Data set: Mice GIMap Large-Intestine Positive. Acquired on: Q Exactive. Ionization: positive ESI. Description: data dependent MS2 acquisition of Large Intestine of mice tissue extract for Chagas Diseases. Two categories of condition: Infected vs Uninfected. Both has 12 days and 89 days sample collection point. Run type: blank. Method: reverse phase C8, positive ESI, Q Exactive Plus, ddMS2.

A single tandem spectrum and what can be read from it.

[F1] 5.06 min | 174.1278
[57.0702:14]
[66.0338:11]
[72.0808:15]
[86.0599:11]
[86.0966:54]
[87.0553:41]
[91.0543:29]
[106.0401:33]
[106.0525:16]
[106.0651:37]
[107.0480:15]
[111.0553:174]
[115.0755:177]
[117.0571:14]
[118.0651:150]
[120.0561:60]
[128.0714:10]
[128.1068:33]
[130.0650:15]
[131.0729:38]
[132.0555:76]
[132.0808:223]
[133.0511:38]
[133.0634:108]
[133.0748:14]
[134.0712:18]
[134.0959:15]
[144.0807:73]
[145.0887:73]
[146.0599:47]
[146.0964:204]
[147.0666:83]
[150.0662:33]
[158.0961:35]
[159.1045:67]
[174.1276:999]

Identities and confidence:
F1 (174.1278): Ion formula C12H16N+; adduct and structure open.
Peak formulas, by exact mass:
57.0702 = C4H9+ (loss of C8H7N)
66.0338 = C4H4N+ (loss of C8H12)
72.0808 = C4H10N+ (loss of C8H6)
86.0966 = C5H12N+ (loss of C7H4)
91.0543 = C7H7+ (loss of C5H9N)
106.0651 = C7H8N+ (loss of C5H8)
118.0651 = C8H8N+ (loss of C4H8)
130.0650 = C9H8N+ (loss of C3H8)
131.0729 = C9H9N+•
132.0808 = C9H10N+ (loss of C3H6)
134.0959 = C9H12N+ (loss of C3H4)
144.0807 = C10H10N+ (loss of C2H6)
145.0887 = C10H11N+•
146.0964 = C10H12N+ (loss of C2H4)
158.0961 = C11H12N+ (loss of CH4)
159.1045 = C11H13N+•
174.1276 = precursor
Chance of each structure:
2,2,4-Trimethyl-1,2-dihydroquinoline, CC1=CC(C)(C)Nc2ccccc21 as [M+H]+ 0.12
2-(1,2,3,4-tetrahydroquinolin-2-yl)propan-2-ol, CC(C)(O)C1CCc2ccccc2N1 as [M+H-H2O]+ 0.05
none of these 0.83
